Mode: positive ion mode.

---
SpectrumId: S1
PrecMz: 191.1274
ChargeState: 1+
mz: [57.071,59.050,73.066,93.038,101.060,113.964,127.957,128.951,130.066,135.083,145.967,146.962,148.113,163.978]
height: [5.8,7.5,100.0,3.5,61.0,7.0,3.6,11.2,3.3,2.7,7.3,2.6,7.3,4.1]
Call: Ion C9H19O4+, likely [M+H]+ of C9H18O4; structure open. RT = 590 s Collision energy 30.
Peaks: 57.071 C4H9+ | 59.050 C3H7O+ | 73.066 C4H9O+ | 101.060 C5H9O2+ (loss of C4H10O2)

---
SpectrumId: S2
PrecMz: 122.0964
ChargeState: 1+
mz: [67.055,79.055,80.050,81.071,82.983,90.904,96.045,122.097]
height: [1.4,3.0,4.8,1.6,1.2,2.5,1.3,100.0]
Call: Ion formula C8H12N+; adduct and structure open. RT = 536 s Collision energy 30.
Peaks: 67.055 C5H7+ (loss of C3H5N) | 79.055 C6H7+ (loss of C2H5N) | 80.050 C5H6N+ (loss of C3H6) | 81.071 C6H9+ (loss of C2H3N) | 122.097 precursor

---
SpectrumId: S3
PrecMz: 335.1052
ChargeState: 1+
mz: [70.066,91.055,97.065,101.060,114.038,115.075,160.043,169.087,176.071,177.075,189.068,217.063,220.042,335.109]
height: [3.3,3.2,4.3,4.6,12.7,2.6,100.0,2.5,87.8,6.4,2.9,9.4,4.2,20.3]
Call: Level 2: Penicillin G | C16H18N2O4S | [M+H]+ | C1(NC(=O)Cc2ccccc2)C(=O)N2C1SC(C)(C)C2C(=O)O. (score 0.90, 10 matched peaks). RT = 528 s Collision energy 30.
Peaks: 70.066 C4H8N+ | 91.055 C7H7+ benzyl/tropylium | 114.038 C5H8NS+ | 160.043 C6H10NO2S+ | 176.071 C10H10NO2+ | 335.109 precursor

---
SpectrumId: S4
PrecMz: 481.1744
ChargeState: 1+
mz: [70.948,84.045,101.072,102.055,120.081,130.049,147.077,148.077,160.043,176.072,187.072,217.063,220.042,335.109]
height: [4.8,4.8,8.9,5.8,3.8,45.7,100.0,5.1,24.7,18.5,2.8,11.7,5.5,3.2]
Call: Ion C21H29N4O7S+, likely [M+H]+ of C21H28N4O7S; structure open. RT = 564 s Collision energy 30.
Peaks: 84.045 C4H6NO+ | 101.072 C4H9N2O+ | 102.055 C4H8NO2+ | 147.077 C5H11N2O3+ | 148.077 C9H10NO+ | 160.043 C6H10NO2S+ | 176.072 C10H10NO2+
Chance of each structure for C21H28N4O7S [M+H]+: CC1(C)SC(C(NC(=O)Cc2ccccc2)C(=O)NC(CCC(N)=O)C(=O)O)NC1C(=O)O (in silico) (0.19) | something else (0.81)

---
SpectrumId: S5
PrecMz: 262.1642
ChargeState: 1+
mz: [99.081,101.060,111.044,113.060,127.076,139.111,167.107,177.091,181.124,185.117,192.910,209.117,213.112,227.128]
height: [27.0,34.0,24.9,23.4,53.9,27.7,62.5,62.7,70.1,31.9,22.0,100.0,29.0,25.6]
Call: Ion C12H24NO5+, likely [M+NH4]+ of C12H20O5; structure open. RT = 585 s Collision energy 30.
Peaks: 99.081 C6H11O+ | 101.060 C5H9O2+ | 111.044 C6H7O2+ | 113.060 C6H9O2+ | 127.076 C7H11O2+ | 139.111 C9H15O+ | 167.107 C10H15O2+ (loss of C2H9NO3) | 177.091 C11H13O2+ (loss of CH11NO3) | 181.124 C11H17O2+ (loss of CH7NO3) | 209.117 C12H17O3+ (loss of 2 H2O + NH3) | 227.128 C12H19O4+ (loss of H2O + NH3)

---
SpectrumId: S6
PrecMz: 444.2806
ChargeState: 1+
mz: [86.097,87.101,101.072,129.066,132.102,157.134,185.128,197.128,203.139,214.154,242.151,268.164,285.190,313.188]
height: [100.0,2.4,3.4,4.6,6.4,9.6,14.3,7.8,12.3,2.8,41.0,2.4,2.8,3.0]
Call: Ion C20H38N5O6+, likely [M+H]+ of C20H37N5O6; structure open. RT = 554 s Collision energy 30.
Peaks: 86.097 C5H12N+ | 129.066 C5H9N2O2+ | 132.102 C6H14NO2+ | 157.134 C8H17N2O+ | 185.128 C9H17N2O2+ | 203.139 C9H19N2O3+ | 242.151 C11H20N3O3+

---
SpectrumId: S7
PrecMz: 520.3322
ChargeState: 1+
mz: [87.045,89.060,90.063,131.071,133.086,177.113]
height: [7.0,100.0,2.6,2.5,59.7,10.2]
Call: Putatively undecaethylene glycol (C22H46O12, [M+NH4]+): OCCOCCOCCOCCOCCOCCOCCOCCOCCOCCOCCO Isomers are not excluded. RT = 518 s Collision energy 30.
Peaks: 87.045 C4H7O2+ | 89.060 C4H9O2+ (piece *CCOCCO) | 131.071 C6H11O3+ | 133.086 C6H13O3+ (piece *CCOCCOCCO) | 177.113 C8H17O4+ (piece *CCOCCOCCOCCO)

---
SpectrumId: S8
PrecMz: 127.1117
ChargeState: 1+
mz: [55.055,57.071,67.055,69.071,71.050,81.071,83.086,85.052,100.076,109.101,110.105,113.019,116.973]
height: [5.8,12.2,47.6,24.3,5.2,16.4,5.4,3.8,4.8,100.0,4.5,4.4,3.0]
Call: Ion C8H15O+, likely [M+H]+ of C8H14O; structure open. RT = 558 s Collision energy 30.
Peaks: 55.055 C4H7+ (loss of C4H8O) | 57.071 C4H9+ (loss of C4H6O) | 67.055 C5H7+ (loss of C3H8O) | 69.071 C5H9+ (loss of C3H6O) | 71.050 C4H7O+ (loss of C4H8) | 81.071 C6H9+ (loss of C2H6O) | 83.086 C6H11+ (loss of C2H4O) | 109.101 C8H13+ (loss of H2O)
Chance of each structure for C8H14O [M+H]+: sulcatone, CC(=O)CCC=C(C)C (0.44) | 5-Octen-2-one, CCC=CCCC(C)=O (0.05) | 3,5-dimethylcyclohexanone, CC1CC(=O)CC(C)C1 (0.04) | 5-Methyl-5-hepten-2-one, CC=C(C)CCC(C)=O (0.03) | something else (0.44)

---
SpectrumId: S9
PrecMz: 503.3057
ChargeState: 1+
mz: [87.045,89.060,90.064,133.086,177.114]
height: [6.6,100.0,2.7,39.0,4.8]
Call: Neutral formula C22H46O12 ([M+H]+); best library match undecaethylene glycol, SMILES OCCOCCOCCOCCOCCOCCOCCOCCOCCOCCOCCO. Stereochemistry is not determined. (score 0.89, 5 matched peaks). RT = 520 s Collision energy 30.
Peaks: 87.045 C4H7O2+ | 89.060 C4H9O2+ (piece *CCOCCO) | 133.086 C6H13O3+ (piece *CCOCCOCCO) | 177.114 C8H17O4+ (piece *CCOCCOCCOCCO)

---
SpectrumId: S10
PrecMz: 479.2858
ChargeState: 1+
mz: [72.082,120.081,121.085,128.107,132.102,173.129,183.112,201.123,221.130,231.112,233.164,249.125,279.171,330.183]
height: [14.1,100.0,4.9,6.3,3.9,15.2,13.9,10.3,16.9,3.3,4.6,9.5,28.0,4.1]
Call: Ion C24H39N4O6+, likely [M+H]+ of C24H38N4O6; structure open. RT = 586 s Collision energy 30.
Peaks: 72.082 C4H10N+ | 120.081 C8H10N+ | 128.107 C7H14NO+ | 173.129 C8H17N2O2+ | 221.130 C12H17N2O2+ | 249.125 C13H17N2O3+ | 279.171 C15H23N2O3+ | 330.183 C18H24N3O3+

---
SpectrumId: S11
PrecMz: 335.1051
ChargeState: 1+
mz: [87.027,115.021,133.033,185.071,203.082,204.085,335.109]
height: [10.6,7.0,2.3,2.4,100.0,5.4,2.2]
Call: Ion C16H19N2O4S+, likely [M+H]+ of C16H18N2O4S; structure open. RT = 591 s Collision energy 30.
Peaks: 87.027 C4H7S+ | 115.021 C5H7OS+ | 203.082 C11H11N2O2+ | 335.109 precursor
Chance of each structure for C16H18N2O4S [M+H]+: CC(C)(S)C(N=Cc1nc(Cc2ccccc2)oc1O)C(=O)O (0.34) | benzylpenillic acid, CC1(C)SC2C(C(=O)O)N=C(Cc3ccccc3)N2C1C(=O)O (0.12) | CC(C)(S)C(C(=O)O)n1cc(C(=O)O)nc1Cc1ccccc1 (0.05) | Penicillin G, CC1(C)SC2C(NC(=O)Cc3ccccc3)C(=O)N2C1C(=O)O (0.04) | something else (0.45)

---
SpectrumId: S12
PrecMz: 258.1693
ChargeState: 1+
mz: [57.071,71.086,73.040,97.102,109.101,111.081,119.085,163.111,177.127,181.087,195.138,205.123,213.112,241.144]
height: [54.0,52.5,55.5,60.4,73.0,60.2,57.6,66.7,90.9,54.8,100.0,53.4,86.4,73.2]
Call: Ion formula C13H24NO4+; adduct and structure open. RT = 580 s Collision energy 30.
Peaks: 57.071 C4H9+ | 71.086 C5H11+ | 97.102 C7H13+ | 109.101 C8H13+ | 111.081 C7H11O+ | 119.085 C9H11+ | 181.087 C10H13O3+ (loss of C3H11NO) | 195.138 C12H19O2+ (loss of CH5NO2) | 205.123 C13H17O2+ (loss of 2 H2O + NH3) | 241.144 C13H21O4+ (loss of NH3)

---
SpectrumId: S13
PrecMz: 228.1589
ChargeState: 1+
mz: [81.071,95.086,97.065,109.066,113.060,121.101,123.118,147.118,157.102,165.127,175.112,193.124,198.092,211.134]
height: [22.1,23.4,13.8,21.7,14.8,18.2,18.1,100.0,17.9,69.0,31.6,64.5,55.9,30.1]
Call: Ion C12H22NO3+, likely [M+NH4]+ of C12H18O3; structure open. RT = 565 s Collision energy 30.
Peaks: 81.071 C6H9+ | 95.086 C7H11+ | 97.065 C6H9O+ | 109.066 C7H9O+ | 113.060 C6H9O2+ | 121.101 C9H13+ | 123.118 C9H15+ | 147.118 C11H15+ (loss of CH7NO3) | 157.102 C12H13+ (loss of H9NO3) | 175.112 C12H15O+ (loss of 2 H2O + NH3) | 193.124 C12H17O2+ (loss of H2O + NH3) | 211.134 C12H19O3+ (loss of NH3)

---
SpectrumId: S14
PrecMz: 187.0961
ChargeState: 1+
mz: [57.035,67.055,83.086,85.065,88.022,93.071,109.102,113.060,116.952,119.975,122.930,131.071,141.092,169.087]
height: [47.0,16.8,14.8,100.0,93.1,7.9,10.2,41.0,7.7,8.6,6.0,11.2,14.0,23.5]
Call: Ion formula C9H15O4+; adduct and structure open. RT = 586 s Collision energy 30.
Peaks: 57.035 C3H5O+ | 67.055 C5H7+ | 83.086 C6H11+ | 85.065 C5H9O+ | 93.071 C7H9+ (loss of C2H6O4) | 109.102 C8H13+ (loss of CH2O4) | 113.060 C6H9O2+ (loss of C3H6O2) | 131.071 C6H11O3+ (loss of C3H4O) | 141.092 C8H13O2+ (loss of CH2O2) | 169.087 C9H13O3+ (loss of H2O)

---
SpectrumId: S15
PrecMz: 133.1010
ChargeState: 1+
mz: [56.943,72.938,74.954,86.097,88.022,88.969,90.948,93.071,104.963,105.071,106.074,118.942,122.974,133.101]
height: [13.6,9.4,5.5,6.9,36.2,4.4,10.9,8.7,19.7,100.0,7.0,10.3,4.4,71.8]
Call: Ion formula C10H13+; adduct and structure open. RT = 533 s Collision energy 30.
Peaks: 93.071 C7H9+ (loss of C3H4) | 105.071 C8H9+ (loss of C2H4) | 133.101 precursor

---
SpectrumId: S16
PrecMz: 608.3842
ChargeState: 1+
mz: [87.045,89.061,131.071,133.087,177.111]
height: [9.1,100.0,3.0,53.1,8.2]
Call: Formula C26H54O14, ion [M+NH4]+. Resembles HO-PEG13-OH (OCCOCCOCCOCCOCCOCCOCCOCCOCCOCCOCCOCCOCCO) but not peak for peak; possibly an isomer. RT = 556 s Collision energy 30.
Peaks: 87.045 C4H7O2+ | 89.061 C4H9O2+ | 133.087 C6H13O3+

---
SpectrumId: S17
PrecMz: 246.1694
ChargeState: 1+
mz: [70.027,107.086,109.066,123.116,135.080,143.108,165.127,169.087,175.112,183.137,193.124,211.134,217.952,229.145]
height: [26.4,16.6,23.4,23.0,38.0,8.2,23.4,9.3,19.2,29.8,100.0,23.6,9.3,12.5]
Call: Ion C12H24NO4+, likely [M+NH4]+ of C12H20O4; structure open. RT = 529 s Collision energy 30.
Peaks: 107.086 C8H11+ | 109.066 C7H9O+ | 135.080 C9H11O+ | 143.108 C8H15O2+ | 165.127 C11H17O+ (loss of CH7NO3) | 169.087 C9H13O3+ (loss of C3H11NO) | 175.112 C12H15O+ (loss of H9NO3) | 193.124 C12H17O2+ (loss of 2 H2O + NH3) | 211.134 C12H19O3+ (loss of H2O + NH3) | 229.145 C12H21O4+ (loss of NH3)
Chance of each structure for C12H20O4 [M+NH4]+: 4-hydroxy-3,5-dimethyl-6-[(2S)-4-oxopentan-2-yl]oxan-2-one, CC(=O)CC(C)C1OC(=O)C(C)C(O)C1C (0.15) | something else (0.85)

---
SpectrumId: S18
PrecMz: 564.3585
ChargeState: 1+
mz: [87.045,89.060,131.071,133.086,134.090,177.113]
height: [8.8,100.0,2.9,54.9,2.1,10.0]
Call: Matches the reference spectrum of dodecaethylene glycol. Formula C24H50O13, ion [M+NH4]+, structure C(COCCOCCOCCOCCOCCOCCOCCOCCOCCOCCO)OCCO. RT = 537 s Collision energy 30.
Peaks: 87.045 C4H7O2+ | 89.060 C4H9O2+ (piece *CCOCCO) | 131.071 C6H11O3+ | 133.086 C6H13O3+ (piece *CCOCCOCCO) | 177.113 C8H17O4+ (piece *CCOCCOCCOCCO)

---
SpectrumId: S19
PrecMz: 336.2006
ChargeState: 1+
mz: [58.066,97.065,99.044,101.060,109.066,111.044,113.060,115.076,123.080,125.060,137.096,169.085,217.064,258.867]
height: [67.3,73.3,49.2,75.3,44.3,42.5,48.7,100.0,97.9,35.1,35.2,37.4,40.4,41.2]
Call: Ion formula C15H30NO7+; adduct and structure open. RT = 561 s Collision energy 30.
Peaks: 97.065 C6H9O+ | 99.044 C5H7O2+ | 101.060 C5H9O2+ | 109.066 C7H9O+ | 111.044 C6H7O2+ | 113.060 C6H9O2+ | 115.076 C6H11O2+ | 123.080 C8H11O+ | 125.060 C7H9O2+ | 137.096 C9H13O+

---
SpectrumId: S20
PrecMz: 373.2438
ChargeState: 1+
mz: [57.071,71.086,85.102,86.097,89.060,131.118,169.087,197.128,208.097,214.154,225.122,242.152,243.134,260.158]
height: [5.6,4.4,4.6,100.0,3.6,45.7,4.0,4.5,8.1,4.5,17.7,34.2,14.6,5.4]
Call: Ion C17H33N4O5+, likely [M+H]+ of C17H32N4O5; structure open. RT = 528 s Collision energy 30.
Peaks: 57.071 C4H9+ | 71.086 C5H11+ | 85.102 C6H13+ | 86.097 C5H12N+ | 131.118 C6H15N2O+

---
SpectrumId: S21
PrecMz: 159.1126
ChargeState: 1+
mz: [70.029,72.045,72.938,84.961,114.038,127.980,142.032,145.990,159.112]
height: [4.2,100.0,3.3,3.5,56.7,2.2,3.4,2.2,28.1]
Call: Ion C7H15N2O2+, likely [M+H]+ of C7H14N2O2; structure open. RT = 530 s Collision energy 30.
Peaks: 70.029 C3H4NO+ (loss of C4H11NO) | 72.045 C3H6NO+ (loss of C4H9NO) | 159.112 precursor
Chance of each structure for C7H14N2O2 [M+H]+: N,N-dimethylmorpholine-4-carboxamide, CN(C)C(=O)N1CCOCC1 (0.22) | something else (0.78)

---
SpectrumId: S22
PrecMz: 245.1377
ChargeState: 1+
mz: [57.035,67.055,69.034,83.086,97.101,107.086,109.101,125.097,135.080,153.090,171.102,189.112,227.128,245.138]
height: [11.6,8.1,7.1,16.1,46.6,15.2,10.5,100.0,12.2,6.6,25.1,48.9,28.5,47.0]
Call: Ion formula C12H21O5+; adduct and structure open. RT = 569 s Collision energy 30.
Peaks: 57.035 C3H5O+ | 67.055 C5H7+ | 69.034 C4H5O+ | 83.086 C6H11+ | 97.101 C7H13+ | 107.086 C8H11+ | 109.101 C8H13+ | 125.097 C8H13O+ | 135.080 C9H11O+ | 171.102 C9H15O3+ (loss of C3H6O2) | 189.112 C9H17O4+ (loss of C3H4O) | 227.128 C12H19O4+ (loss of H2O) | 245.138 precursor

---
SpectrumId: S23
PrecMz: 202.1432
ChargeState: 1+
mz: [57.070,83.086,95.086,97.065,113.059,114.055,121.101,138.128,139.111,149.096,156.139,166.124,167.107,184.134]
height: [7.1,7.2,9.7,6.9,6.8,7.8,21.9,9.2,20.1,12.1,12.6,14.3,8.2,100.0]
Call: Ion formula C10H20NO3+; adduct and structure open. RT = 564 s Collision energy 30.
Peaks: 57.070 C4H9+ | 83.086 C6H11+ | 95.086 C7H11+ | 97.065 C6H9O+ | 114.055 C5H8NO2+ (loss of C5H12O) | 121.101 C9H13+ (loss of CH7NO3) | 138.128 C9H16N+ (loss of CH2O2 + H2O) | 149.096 C10H13O+ (loss of 2 H2O + NH3) | 156.139 C9H18NO+ (loss of CH2O2) | 166.124 C10H16NO+ (loss of 2 H2O) | 167.107 C10H15O2+ (loss of H2O + NH3) | 184.134 C10H18NO2+ (loss of H2O)

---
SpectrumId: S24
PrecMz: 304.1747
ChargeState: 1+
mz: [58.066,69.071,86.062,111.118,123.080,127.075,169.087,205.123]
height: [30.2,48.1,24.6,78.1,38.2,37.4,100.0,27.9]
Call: Ion formula C14H26NO6+; adduct and structure open. RT = 584 s Collision energy 30.
Peaks: 69.071 C5H9+ | 111.118 C8H15+ | 123.080 C8H11O+ | 169.087 C9H13O3+ | 205.123 C13H17O2+ (loss of CH9NO4)

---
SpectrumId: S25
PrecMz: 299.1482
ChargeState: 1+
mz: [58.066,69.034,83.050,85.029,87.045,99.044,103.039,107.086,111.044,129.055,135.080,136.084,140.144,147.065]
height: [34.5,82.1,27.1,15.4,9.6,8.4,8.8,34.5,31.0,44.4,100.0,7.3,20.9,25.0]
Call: Ion C15H23O6+, likely [M+H]+ of C15H22O6; structure open. RT = 562 s Collision energy 30.
Peaks: 69.034 C4H5O+ | 83.050 C5H7O+ | 85.029 C4H5O2+ | 87.045 C4H7O2+ | 99.044 C5H7O2+ | 103.039 C4H7O3+ | 107.086 C8H11+ | 111.044 C6H7O2+ | 129.055 C6H9O3+ | 135.080 C9H11O+ | 147.065 C6H11O4+
Chance of each structure for C15H22O6 [M+H]+: Cc1ccc(C2OCC(O)C(C(O)C(O)CO)O2)cc1C (0.14) | Cc1ccc(C2OC(CO)C(O)C(C(O)CO)O2)cc1C (0.11) | Cc1ccc(C2OCC(O)C(C(O)C(O)CO)O2)c(C)c1 (0.05) | something else (0.70)

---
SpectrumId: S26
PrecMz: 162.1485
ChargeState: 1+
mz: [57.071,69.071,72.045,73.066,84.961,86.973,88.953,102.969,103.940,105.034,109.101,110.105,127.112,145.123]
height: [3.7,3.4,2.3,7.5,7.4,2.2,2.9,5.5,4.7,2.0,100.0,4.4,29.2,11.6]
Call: Ion C8H20NO2+, likely [M+NH4]+ of C8H16O2; structure open. RT = 550 s Collision energy 30.
Peaks: 73.066 C4H9O+ (loss of C4H11NO) | 109.101 C8H13+ (loss of 2 H2O + NH3) | 127.112 C8H15O+ (loss of H2O + NH3) | 145.123 C8H17O2+ (loss of NH3)

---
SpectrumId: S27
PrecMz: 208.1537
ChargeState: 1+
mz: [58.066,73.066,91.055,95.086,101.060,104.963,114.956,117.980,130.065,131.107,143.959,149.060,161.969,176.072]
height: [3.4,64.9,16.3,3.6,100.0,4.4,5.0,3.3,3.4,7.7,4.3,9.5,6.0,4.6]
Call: Ion C9H22NO4+, likely [M+NH4]+ of C9H18O4; structure open. RT = 579 s Collision energy 30.
Peaks: 73.066 C4H9O+ | 91.055 C7H7+ | 101.060 C5H9O2+ | 131.107 C7H15O2+ (loss of C2H7NO2)
Chance of each structure for C9H18O4 [M+NH4]+: 1-(1-methoxypropan-2-yloxy)propan-2-yl acetate, COCC(C)OCC(C)OC(C)=O (0.24) | 2-(1-methoxypropan-2-yloxy)propyl acetate, COCC(C)OC(C)COC(C)=O (0.05) | 2-(2-methoxypropoxy)propyl acetate, COC(C)COC(C)COC(C)=O (0.05) | something else (0.66)

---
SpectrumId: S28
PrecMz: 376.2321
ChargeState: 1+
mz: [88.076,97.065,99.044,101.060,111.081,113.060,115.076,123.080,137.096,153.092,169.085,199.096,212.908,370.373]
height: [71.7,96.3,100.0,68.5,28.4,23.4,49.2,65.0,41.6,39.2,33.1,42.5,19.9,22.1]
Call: Ion formula C18H34NO7+; adduct and structure open. RT = 586 s Collision energy 30.
Peaks: 97.065 C6H9O+ | 99.044 C5H7O2+ | 101.060 C5H9O2+ | 111.081 C7H11O+ | 113.060 C6H9O2+ | 115.076 C6H11O2+ | 123.080 C8H11O+ | 137.096 C9H13O+ | 153.092 C9H13O2+

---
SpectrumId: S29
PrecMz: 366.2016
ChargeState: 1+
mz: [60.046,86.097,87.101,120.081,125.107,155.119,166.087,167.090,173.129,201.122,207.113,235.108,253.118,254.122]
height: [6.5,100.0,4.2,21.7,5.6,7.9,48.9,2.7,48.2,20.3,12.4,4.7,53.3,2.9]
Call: Ion C18H28N3O5+, likely [M+H]+ of C18H27N3O5; structure open. RT = 538 s Collision energy 30.
Peaks: 60.046 C2H6NO+ | 86.097 C5H12N+ | 120.081 C8H10N+ | 125.107 C7H13N2+ | 155.119 C8H15N2O+ | 166.087 C9H12NO2+ | 173.129 C8H17N2O2+ | 207.113 C11H15N2O2+ | 235.108 C12H15N2O3+
Chance of each structure for C18H27N3O5 [M+H]+: Ile-Ser-Phe, CCC(C)C(N)C(=O)NC(CO)C(=O)NC(Cc1ccccc1)C(=O)O (0.50) | Leu-Ser-Phe, CC(C)CC(N)C(=O)NC(CO)C(=O)NC(Cc1ccccc1)C(=O)O (0.12) | something else (0.38)

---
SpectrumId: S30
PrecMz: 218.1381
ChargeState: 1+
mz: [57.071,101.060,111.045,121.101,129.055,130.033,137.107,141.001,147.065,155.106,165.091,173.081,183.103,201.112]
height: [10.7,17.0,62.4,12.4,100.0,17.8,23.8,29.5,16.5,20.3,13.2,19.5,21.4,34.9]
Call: Ion C10H20NO4+, likely [M+NH4]+ of C10H16O4; structure open. RT = 582 s Collision energy 30.
Peaks: 57.071 C4H9+ | 101.060 C5H9O2+ | 111.045 C6H7O2+ | 121.101 C9H13+ (loss of CH7NO4) | 129.055 C6H9O3+ (loss of C4H11NO) | 147.065 C6H11O4+ (loss of C4H9N) | 165.091 C10H13O2+ (loss of 2 H2O + NH3) | 173.081 C8H13O4+ (loss of C2H7N) | 183.103 C10H15O3+ (loss of H2O + NH3)
Chance of each structure for C10H16O4 [M+NH4]+: 1,6-dioxacyclododecane-7,12-dione, O=C1CCCCC(=O)OCCCCO1 (0.18) | 3-methyl-1,5-dioxacycloundecane-6,11-dione, CC1COC(=O)CCCCC(=O)OC1 (0.08) | 2,3-dimethyl-1,4-dioxecane-5,10-dione, CC1OC(=O)CCCCC(=O)OC1C (0.07) | 2-methyl-1,5-dioxacycloundecane-6,11-dione, CC1CCOC(=O)CCCCC(=O)O1 (0.05) | 2,2-dimethyl-1,4-dioxecane-5,10-dione, CC1(C)COC(=O)CCCCC(=O)O1 (0.04) | something else (0.58)

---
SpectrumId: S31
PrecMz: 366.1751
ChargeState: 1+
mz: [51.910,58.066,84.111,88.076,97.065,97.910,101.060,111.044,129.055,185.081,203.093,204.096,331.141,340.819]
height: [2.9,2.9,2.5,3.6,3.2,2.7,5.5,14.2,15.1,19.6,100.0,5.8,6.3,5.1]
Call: Ion C15H28NO9+, likely [M+NH4]+ of C15H24O9; structure open. RT = 521 s Collision energy 30.
Peaks: 101.060 C5H9O2+ | 111.044 C6H7O2+ | 129.055 C6H9O3+ | 185.081 C9H13O4+ | 203.093 C9H15O5+
Chance of each structure for C15H24O9 [M+NH4]+: O=C(O)CCCCC(=O)OCC(CO)OC(=O)CCCCC(=O)O (0.30) | O=C(O)CCCCC(=O)OCC(O)COC(=O)CCCCC(=O)O (in silico) (0.10) | something else (0.60)

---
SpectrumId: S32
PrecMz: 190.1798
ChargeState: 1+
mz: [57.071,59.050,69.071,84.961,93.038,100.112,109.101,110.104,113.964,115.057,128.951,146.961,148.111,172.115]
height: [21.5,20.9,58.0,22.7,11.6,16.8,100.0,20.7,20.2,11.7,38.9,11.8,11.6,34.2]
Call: Ion C10H24NO2+, likely [M+NH4]+ of C10H20O2; structure open. RT = 548 s Collision energy 30.
Peaks: 57.071 C4H9+ | 59.050 C3H7O+ | 69.071 C5H9+ | 109.101 C8H13+ (loss of C2H11NO2)

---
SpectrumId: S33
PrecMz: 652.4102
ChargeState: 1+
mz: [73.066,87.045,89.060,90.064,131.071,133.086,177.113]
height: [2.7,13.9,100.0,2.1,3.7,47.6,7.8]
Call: Formula C28H58O15, ion [M+NH4]+. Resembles HO-PEG14-OH (OCCOCCOCCOCCOCCOCCOCCOCCOCCOCCOCCOCCOCCOCCO) but not peak for peak; possibly an isomer. RT = 572 s Collision energy 30.
Peaks: 73.066 C4H9O+ | 87.045 C4H7O2+ | 89.060 C4H9O2+ | 131.071 C6H11O3+ | 133.086 C6H13O3+ | 177.113 C8H17O4+

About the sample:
Sample origin: Homo sapiens
Mass spectrometer: Agilent 6545 QTOF
Sample: material: breast cancer cells; genotype: KDM2B knockdown (shKDM2B); strain: MDA-MB-231; extract: 80% methanol; chromatography: Reversed phase; Agilent InfityLab Poroshell 120 SB-C18 (100 x 2.1mm, 2.7um)
Data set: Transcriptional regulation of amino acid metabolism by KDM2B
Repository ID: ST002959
